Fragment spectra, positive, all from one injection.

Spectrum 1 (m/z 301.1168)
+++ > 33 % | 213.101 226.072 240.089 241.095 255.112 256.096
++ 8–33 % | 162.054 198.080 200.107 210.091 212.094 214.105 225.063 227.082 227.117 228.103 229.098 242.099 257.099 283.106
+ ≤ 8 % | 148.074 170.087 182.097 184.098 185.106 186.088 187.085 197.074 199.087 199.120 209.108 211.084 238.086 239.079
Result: Composition C16H17N2O4+; not identified further. (p = 1.00). Eluted at 3.3 min.
Peak formulas, by exact mass: 283.106 = C16H15N2O3+ (H2O lost) | 256.096 = C15H14NO3+ (CH3NO lost) | 255.112 = C15H15N2O2+ (CH2O2 lost) | 241.095 = C14H13N2O2+ (C2H4O2 lost) | 239.079 = C14H11N2O2+ (C2H6O2 lost) | 229.098 = C13H13N2O2+ (C3H4O2 lost) | 228.103 = C14H14NO2+ (C2H3NO2 lost) | 227.117 = C14H15N2O+ (C2H2O3 lost) | 227.082 = C13H11N2O2+ (C3H6O2 lost) | 225.063 = C13H9N2O2+ (C3H8O2 lost) | 213.101 = C13H13N2O+ (C3H4O3 lost) | 211.084 = C13H11N2O+ (C3H6O3 lost) | 210.091 = C14H12NO+ (C2H5NO3 lost) | 209.108 = C14H13N2+ (C2H4O4 lost) | 200.107 = C13H14NO+ | 199.120 = C13H15N2+ | 199.087 = C12H11N2O+ | 185.106 = C12H13N2+ | 182.097 = C13H12N+ | 162.054 = C9H8NO2+

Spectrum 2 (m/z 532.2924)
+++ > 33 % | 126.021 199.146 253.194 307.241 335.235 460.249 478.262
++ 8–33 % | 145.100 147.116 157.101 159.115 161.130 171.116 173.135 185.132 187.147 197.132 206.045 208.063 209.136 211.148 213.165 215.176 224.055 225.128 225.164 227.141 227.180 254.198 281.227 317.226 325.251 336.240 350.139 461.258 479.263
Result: Composition C26H46NO8S+; not identified further. Likely class: Steroids and steroid derivatives. (p = 1.00). Eluted at 3.5 min.
Peak formulas, by exact mass: 478.262 = C26H40NO5S+ (3 H2O lost) | 461.258 = C23H41O7S+ (C3H5NO lost) | 460.249 = C26H38NO4S+ (H8O4 lost) | 253.194 = C19H25+ | 227.141 = C16H19O+ | 211.148 = C16H19+ | 208.063 = C7H14NO4S+ | 199.146 = C15H19+ | 197.132 = C15H17+ | 187.147 = C14H19+ | 185.132 = C14H17+ | 173.135 = C10H21S+ | 171.116 = C13H15+ | 159.115 = C12H15+ | 157.101 = C12H13+ | 147.116 = C11H15+ | 145.100 = C11H13+ | 126.021 = C2H8NO3S+

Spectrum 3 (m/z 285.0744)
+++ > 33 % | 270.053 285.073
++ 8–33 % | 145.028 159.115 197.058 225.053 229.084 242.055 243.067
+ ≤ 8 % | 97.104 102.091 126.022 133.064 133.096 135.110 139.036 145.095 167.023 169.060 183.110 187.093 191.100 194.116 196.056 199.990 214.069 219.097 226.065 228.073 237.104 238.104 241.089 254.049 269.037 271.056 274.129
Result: Composition C16H13O5+; not identified further. (p = 0.99). Eluted at 3.6 min.
Peak formulas, by exact mass: 285.073 = C16H13O5+ precursor | 243.067 = C14H11O4+ (C2H2O lost) | 229.084 = C14H13O3+ (C2O2 lost) | 225.053 = C14H9O3+ (C2H4O2 lost) | 197.058 = C13H9O2+ (C3H4O3 lost) | 145.028 = C9H5O2+ | 133.064 = C9H9O+

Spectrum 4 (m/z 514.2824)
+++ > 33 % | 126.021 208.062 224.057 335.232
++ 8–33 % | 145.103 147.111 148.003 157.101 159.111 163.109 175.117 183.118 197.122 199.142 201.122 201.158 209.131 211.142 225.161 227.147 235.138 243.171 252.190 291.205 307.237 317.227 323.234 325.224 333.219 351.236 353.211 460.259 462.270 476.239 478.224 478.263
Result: Composition C26H44NO7S+; not identified further. Likely class: Steroids and steroid derivatives. (p = 0.91). Eluted at 3.6 min.
Peak formulas, by exact mass: 478.263 = C26H40NO5S+ (2 H2O lost) | 335.232 = C24H31O+ | 333.219 = C24H29O+ | 323.234 = C23H31O+ | 243.171 = C17H23O+ | 227.147 = C13H23OS+ | 225.161 = C17H21+ | 209.131 = C16H17+ | 208.062 = C7H14NO4S+ | 157.101 = C12H13+ | 145.103 = C8H17S+ | 126.021 = C2H8NO3S+

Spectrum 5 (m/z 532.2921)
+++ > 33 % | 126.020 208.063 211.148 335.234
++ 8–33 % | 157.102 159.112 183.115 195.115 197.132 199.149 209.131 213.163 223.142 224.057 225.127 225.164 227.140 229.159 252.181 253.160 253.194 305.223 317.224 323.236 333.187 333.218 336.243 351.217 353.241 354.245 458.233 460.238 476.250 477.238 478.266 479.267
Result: C26H46NO8S+; most likely C26H45NO8S as [M+H]+. No structure assigned. Likely class: Steroids and steroid derivatives. (p = 0.91). Eluted at 3.6 min.
Peak formulas, by exact mass: 479.267 = C23H43O8S+ (C3H3N lost) | 460.238 = C22H38NO7S+ (C4H8O lost) | 335.234 = C24H31O+ | 333.218 = C24H29O+ | 333.187 = C16H29O7+ | 317.224 = C24H29+ | 305.223 = C23H29+ | 253.194 = C19H25+ | 252.181 = C11H26NO5+ | 227.140 = C16H19O+ | 224.057 = C7H14NO5S+ | 213.163 = C16H21+ | 209.131 = C16H17+ | 208.063 = C7H14NO4S+ | 197.132 = C15H17+ | 195.115 = C15H15+ | 183.115 = C14H15+ | 157.102 = C12H13+

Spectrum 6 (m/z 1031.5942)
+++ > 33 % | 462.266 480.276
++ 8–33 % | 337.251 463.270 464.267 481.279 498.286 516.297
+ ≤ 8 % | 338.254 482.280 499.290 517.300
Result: Composition C52H91N2O14S2+; not identified further. Likely class: Steroids and steroid derivatives. (p = 1.00). Eluted at 3.7 min.
Structure candidates for C26H45NO7S [2M+H]+, most likely first: 0.30 Taurocholic acid, CC(CCC(=O)NCCS(=O)(=O)O)C1CCC2C3C(O)CC4CC(O)CCC4(C)C3CC(O)C12C | 0.03 CC1CC(O)CC2CC(O)C3C(CC(O)C4(C)C(C(C)CCC(=O)NCCS(=O)(=O)O)CCC34)C12 | 0.67 not listed

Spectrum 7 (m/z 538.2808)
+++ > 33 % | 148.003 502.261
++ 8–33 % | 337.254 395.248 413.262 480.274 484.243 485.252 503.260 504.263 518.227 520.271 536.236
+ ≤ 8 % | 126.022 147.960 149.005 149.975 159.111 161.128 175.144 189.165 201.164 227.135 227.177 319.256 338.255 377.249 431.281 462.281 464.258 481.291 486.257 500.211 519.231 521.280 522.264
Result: Composition C26H45NNaO7S+; not identified further. Likely class: Steroids and steroid derivatives. (p = 1.00). Eluted at 4.1 min.
Peak formulas, by exact mass: 520.271 = C26H43NNaO6S+ (H2O lost) | 413.262 = C24H38NaO4+ | 319.256 = C19H36NaO2+ | 201.164 = C15H21+ | 189.165 = C11H25S+

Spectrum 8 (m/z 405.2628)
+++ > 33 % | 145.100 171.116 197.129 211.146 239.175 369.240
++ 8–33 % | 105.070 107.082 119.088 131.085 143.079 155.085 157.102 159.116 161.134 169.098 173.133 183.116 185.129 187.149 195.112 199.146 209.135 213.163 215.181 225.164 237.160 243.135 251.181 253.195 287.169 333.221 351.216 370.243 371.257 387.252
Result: Composition C24H37O5+; not identified further. Likely class: Steroids and steroid derivatives. (p = 0.98). Eluted at 4.3 min.
Peak formulas, by exact mass: 387.252 = C24H35O4+ (H2O lost) | 369.240 = C24H33O3+ (2 H2O lost) | 351.216 = C20H31O5+ (C4H6 lost) | 333.221 = C24H29O+ (H8O4 lost) | 253.195 = C19H25+ | 251.181 = C12H27O5+ | 243.135 = C16H19O2+ | 225.164 = C17H21+ | 213.163 = C16H21+ | 211.146 = C16H19+ | 209.135 = C9H21O5+ | 199.146 = C15H19+ | 197.129 = C15H17+ | 187.149 = C14H19+ | 183.116 = C14H15+ | 173.133 = C13H17+ | 171.116 = C13H15+ | 159.116 = C12H15+ | 157.102 = C12H13+ | 155.085 = C12H11+ | 145.100 = C11H13+ | 131.085 = C10H11+ | 105.070 = C8H9+

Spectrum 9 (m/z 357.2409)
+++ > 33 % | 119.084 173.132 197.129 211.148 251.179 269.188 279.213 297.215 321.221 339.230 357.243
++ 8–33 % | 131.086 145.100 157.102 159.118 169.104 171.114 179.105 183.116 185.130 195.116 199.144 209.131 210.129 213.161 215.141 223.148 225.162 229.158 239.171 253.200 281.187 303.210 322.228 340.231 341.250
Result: Composition C23H33O3+; not identified further. Likely class: Steroids and steroid derivatives. (p = 1.00). Eluted at 4.4 min.
Peak formulas, by exact mass: 357.243 = C23H33O3+ precursor | 339.230 = C23H31O2+ (H2O lost) | 321.221 = C23H29O+ (2 H2O lost) | 303.210 = C23H27+ (3 H2O lost) | 281.187 = C20H25O+ (C3H8O2 lost) | 279.213 = C21H27+ (C2H6O3 lost) | 269.188 = C19H25O+ (C4H8O2 lost) | 251.179 = C19H23+ | 229.158 = C16H21O+ | 225.162 = C17H21+ | 223.148 = C17H19+ | 215.141 = C15H19O+ | 213.161 = C16H21+ | 211.148 = C16H19+ | 209.131 = C16H17+ | 195.116 = C15H15+ | 185.130 = C14H17+ | 183.116 = C14H15+ | 179.105 = C11H15O2+ | 173.132 = C13H17+ | 171.114 = C13H15+ | 157.102 = C12H13+ | 145.100 = C11H13+ | 131.086 = C10H11+ | 119.084 = C9H11+
Structure candidates, most likely first: 0.30 CC(CC(=O)O)C1CCC2C3C(O)CC4CC(=O)CCC4(C)C3CC(O)C12C as [M+H-2H2O]+ | 0.10 CC(CC(=O)O)C1CCC2C3C(=O)CC4CC(=O)CCC4(C)C3CCC12C as [M+H-H2O]+ | 0.04 CC(CC(=O)O)C1CCC2C3CC(=O)C4CC(=O)CCC4(C)C3CCC12C as [M+H-H2O]+ | 0.56 not listed

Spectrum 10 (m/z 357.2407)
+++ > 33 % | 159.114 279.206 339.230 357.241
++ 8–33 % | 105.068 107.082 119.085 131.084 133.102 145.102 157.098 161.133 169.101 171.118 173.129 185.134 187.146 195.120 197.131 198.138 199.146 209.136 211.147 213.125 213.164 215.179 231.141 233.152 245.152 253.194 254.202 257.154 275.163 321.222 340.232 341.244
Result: Composition C23H33O3+; not identified further. Likely class: Steroids and steroid derivatives. (p = 0.95). Eluted at 4.7 min.
Peak formulas, by exact mass: 357.241 = C23H33O3+ precursor | 339.230 = C23H31O2+ (H2O lost) | 321.222 = C23H29O+ (2 H2O lost) | 279.206 = C21H27+ (C2H6O3 lost) | 275.163 = C17H23O3+ (C6H10 lost) | 257.154 = C17H21O2+ | 253.194 = C19H25+ | 245.152 = C16H21O2+ | 233.152 = C15H21O2+ | 215.179 = C16H23+ | 213.164 = C16H21+ | 213.125 = C15H17O+ | 211.147 = C16H19+ | 199.146 = C15H19+ | 197.131 = C15H17+ | 187.146 = C14H19+ | 171.118 = C13H15+ | 169.101 = C13H13+ | 161.133 = C12H17+ | 145.102 = C11H13+ | 133.102 = C10H13+ | 131.084 = C10H11+ | 119.085 = C9H11+ | 105.068 = C8H9+
Structure candidates for C23H32O3 [M+H]+, most likely first: 0.15 3-Methoxypregna-3,5-diene-21,17alpha-carbolactone, COC1=CC2=CCC3C(CCC4(C)C3CCC43CCC(=O)O3)C2(C)CC1 | 0.09 16-Dehydropregnenolone acetate, CC(=O)OC1CCC2(C)C(=CCC3C2CCC2(C)C(C(C)=O)=CCC32)C1 | 0.04 C=C1CC2(CCC3C4CC=C5CC(O)CCC5(C)C4CCC32C)OC1=O | 0.72 not listed

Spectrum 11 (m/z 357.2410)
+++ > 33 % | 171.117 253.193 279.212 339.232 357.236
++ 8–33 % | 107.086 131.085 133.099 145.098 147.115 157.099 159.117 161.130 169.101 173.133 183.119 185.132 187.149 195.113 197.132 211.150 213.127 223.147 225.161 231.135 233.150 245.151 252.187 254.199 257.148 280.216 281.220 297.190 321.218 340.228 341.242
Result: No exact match. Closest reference: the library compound, CC(CC(=O)O)C1CCC2C3C(O)CC4CC(O)CCC4(C)C3CC(O)C12C ([M+H-2H2O]+ 359.2581), shifted by -2.0157 (-H2). That gives C23H33O3+. Treat the relationship as a lead only. Eluted at 4.8 min.
Peak formulas, by exact mass: 339.232 = C23H31O2+ (H2O lost) | 321.218 = C23H29O+ (2 H2O lost) | 279.212 = C21H27+ (C2H6O3 lost) | 253.193 = C19H25+ | 245.151 = C16H21O2+ | 233.150 = C15H21O2+ | 231.135 = C15H19O2+ | 225.161 = C17H21+ | 213.127 = C15H17O+ | 197.132 = C15H17+ | 187.149 = C14H19+ | 185.132 = C14H17+ | 173.133 = C13H17+ | 171.117 = C13H15+ | 169.101 = C13H13+ | 161.130 = C12H17+ | 159.117 = C12H15+ | 157.099 = C12H13+ | 147.115 = C11H15+ | 133.099 = C10H13+ | 131.085 = C10H11+ | 107.086 = C8H11+

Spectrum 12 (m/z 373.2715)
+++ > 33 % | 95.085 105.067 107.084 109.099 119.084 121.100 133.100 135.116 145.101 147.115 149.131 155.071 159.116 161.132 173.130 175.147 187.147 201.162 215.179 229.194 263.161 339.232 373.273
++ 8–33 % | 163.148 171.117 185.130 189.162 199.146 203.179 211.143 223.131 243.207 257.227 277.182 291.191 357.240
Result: Composition C24H37O3+; not identified further. Likely class: Steroids and steroid derivatives. (p = 1.00). Eluted at 4.9 min.
Peak formulas, by exact mass: 373.273 = C24H37O3+ precursor | 357.240 = C23H33O3+ (CH4 lost) | 339.232 = C23H31O2+ (CH6O lost) | 291.191 = C18H27O3+ (C6H10 lost) | 277.182 = C17H25O3+ (C7H12 lost) | 263.161 = C16H23O3+ | 257.227 = C19H29+ | 243.207 = C18H27+ | 229.194 = C17H25+ | 223.131 = C13H19O3+ | 215.179 = C16H23+ | 203.179 = C15H23+ | 201.162 = C15H21+ | 199.146 = C15H19+ | 189.162 = C14H21+ | 187.147 = C14H19+ | 185.130 = C14H17+ | 175.147 = C13H19+ | 173.130 = C13H17+ | 171.117 = C13H15+ | 163.148 = C12H19+ | 161.132 = C12H17+ | 159.116 = C12H15+ | 155.071 = C8H11O3+ | 149.131 = C11H17+ | 147.115 = C11H15+ | 145.101 = C11H13+ | 135.116 = C10H15+ | 133.100 = C10H13+ | 121.100 = C9H13+ | 119.084 = C9H11+ | 109.099 = C8H13+ | 107.084 = C8H11+ | 95.085 = C7H11+

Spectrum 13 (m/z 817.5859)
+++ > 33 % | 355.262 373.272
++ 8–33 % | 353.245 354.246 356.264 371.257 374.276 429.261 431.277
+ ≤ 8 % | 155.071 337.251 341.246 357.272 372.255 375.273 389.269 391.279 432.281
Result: Best ion formula, uncertain: C48H81O10+. Likely class: Steroids and steroid derivatives. (p = 0.67). Eluted at 4.9 min.
Peak formulas, by exact mass: 431.277 = C26H39O5+ | 429.261 = C26H37O5+ | 391.279 = C24H39O4+ | 389.269 = C24H37O4+ | 375.273 = C20H39O6+ | 373.272 = C24H37O3+ | 371.257 = C24H35O3+ | 355.262 = C24H35O2+ | 353.245 = C24H33O2+ | 341.246 = C23H33O2+ | 337.251 = C24H33O+
Structure candidates for C24H40O5 [2M+H]+, most likely first: 0.21 Muricholic acid, CC(CCC(=O)O)C1CCC2C3C(O)C(O)C4CC(O)CCC4(C)C3CCC12C | 0.79 not listed

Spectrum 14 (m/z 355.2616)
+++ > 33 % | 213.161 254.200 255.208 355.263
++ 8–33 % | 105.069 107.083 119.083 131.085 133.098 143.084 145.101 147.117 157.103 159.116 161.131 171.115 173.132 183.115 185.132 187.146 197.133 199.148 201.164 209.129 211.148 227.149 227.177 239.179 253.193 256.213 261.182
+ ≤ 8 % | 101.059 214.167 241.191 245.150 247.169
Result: Composition C24H35O2+; not identified further. Likely class: Steroids and steroid derivatives. (p = 1.00). Eluted at 4.9 min.
Peak formulas, by exact mass: 355.263 = C24H35O2+ precursor | 261.182 = C17H25O2+ (C7H10 lost) | 255.208 = C19H27+ | 253.193 = C19H25+ | 247.169 = C16H23O2+ | 245.150 = C16H21O2+ | 239.179 = C18H23+ | 227.177 = C17H23+ | 213.161 = C16H21+ | 211.148 = C16H19+ | 201.164 = C15H21+ | 199.148 = C15H19+ | 197.133 = C15H17+ | 187.146 = C14H19+ | 185.132 = C14H17+ | 183.115 = C14H15+ | 173.132 = C13H17+ | 171.115 = C13H15+ | 161.131 = C12H17+ | 159.116 = C12H15+ | 147.117 = C11H15+ | 145.101 = C11H13+ | 143.084 = C11H11+ | 131.085 = C10H11+ | 105.069 = C8H9+ | 101.059 = C5H9O2+

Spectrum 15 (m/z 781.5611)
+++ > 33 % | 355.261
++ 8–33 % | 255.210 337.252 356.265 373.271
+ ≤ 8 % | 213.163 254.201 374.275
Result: Composition C48H77O8+; not identified further. Likely class: Steroids and steroid derivatives. (p = 1.00). Eluted at 5.1 min.
Peak formulas, by exact mass: 373.271 = C24H37O3+ | 355.261 = C24H35O2+ | 337.252 = C24H33O+ | 255.210 = C19H27+ | 213.163 = C16H21+
Structure candidates for C24H38O4 [2M+H]+, most likely first: 0.30 Apocholic acid, CC(CCC(=O)O)C1CCC2=C3CCC4CC(O)CCC4(C)C3CC(O)C21C | 0.04 7alpha,12alpha-Dihydroxy-5beta-chol-3-en-24-oic Acid, CC(CCC(=O)O)C1CCC2C3C(O)CC4C=CCCC4(C)C3CC(O)C12C | 0.66 not listed

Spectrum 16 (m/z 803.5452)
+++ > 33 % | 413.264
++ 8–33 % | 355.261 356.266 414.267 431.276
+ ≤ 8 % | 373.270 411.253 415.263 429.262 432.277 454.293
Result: Composition C48H76NaO8+; not identified further. Likely class: Steroids and steroid derivatives. (p = 1.00). Eluted at 5.1 min.

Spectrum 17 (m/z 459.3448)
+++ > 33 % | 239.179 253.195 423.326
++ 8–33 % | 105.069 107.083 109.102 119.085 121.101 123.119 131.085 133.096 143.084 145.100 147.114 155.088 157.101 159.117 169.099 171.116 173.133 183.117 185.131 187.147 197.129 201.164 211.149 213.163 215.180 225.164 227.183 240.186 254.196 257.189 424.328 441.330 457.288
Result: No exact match. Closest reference: 5beta-Cholestane-3alpha,7alpha,12alpha,26-tetrol, CC(CO)CCCC(C)C1CCC2C3C(O)CC4CC(O)CCC4(C)C3CC(O)C12C ([M+H-2H2O]+ 401.3414), shifted by +58.0055 (+C2H2O2). Ion formula C29H47O4+. The link is tentative. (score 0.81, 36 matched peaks). Eluted at 5.1 min.
Peak formulas, by exact mass: 441.330 = C29H45O3+ (H2O lost) | 423.326 = C29H43O2+ (2 H2O lost) | 253.195 = C19H25+ | 239.179 = C18H23+ | 225.164 = C17H21+ | 215.180 = C16H23+ | 213.163 = C16H21+ | 211.149 = C16H19+ | 201.164 = C15H21+ | 197.129 = C15H17+ | 187.147 = C14H19+ | 185.131 = C14H17+ | 183.117 = C14H15+ | 173.133 = C13H17+ | 171.116 = C13H15+ | 169.099 = C13H13+ | 159.117 = C12H15+ | 157.101 = C12H13+ | 145.100 = C11H13+ | 143.084 = C11H11+ | 131.085 = C10H11+ | 121.101 = C9H13+ | 119.085 = C9H11+ | 109.102 = C8H13+

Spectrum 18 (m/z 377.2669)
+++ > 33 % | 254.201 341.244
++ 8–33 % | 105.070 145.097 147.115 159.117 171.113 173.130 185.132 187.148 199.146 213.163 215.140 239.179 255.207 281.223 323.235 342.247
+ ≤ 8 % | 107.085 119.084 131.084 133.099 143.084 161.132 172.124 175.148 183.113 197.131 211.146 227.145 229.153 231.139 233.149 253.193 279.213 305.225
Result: Composition C23H37O4+; not identified further. Likely class: Steroids and steroid derivatives. (p = 0.99). Eluted at 5.2 min.
Peak formulas, by exact mass: 341.244 = C23H33O2+ (2 H2O lost) | 323.235 = C23H31O+ (3 H2O lost) | 305.225 = C23H29+ (H8O4 lost) | 281.223 = C21H29+ (C2H8O4 lost) | 231.139 = C15H19O2+ | 215.140 = C15H19O+ | 213.163 = C16H21+ | 199.146 = C15H19+ | 197.131 = C15H17+ | 187.148 = C14H19+ | 185.132 = C14H17+ | 175.148 = C13H19+ | 161.132 = C12H17+ | 159.117 = C12H15+ | 147.115 = C11H15+ | 143.084 = C11H11+ | 133.099 = C10H13+ | 131.084 = C10H11+ | 119.084 = C9H11+ | 107.085 = C8H11+ | 105.070 = C8H9+

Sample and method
Source given for the study: animalia
Instrument: maXis
Preparation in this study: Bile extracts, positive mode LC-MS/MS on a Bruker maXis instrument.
Material: bile
Method: positive mode LC-MS/MS, maXis
Project: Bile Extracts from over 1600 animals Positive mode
Tags: Bile Acids, Animals, Bile Salts
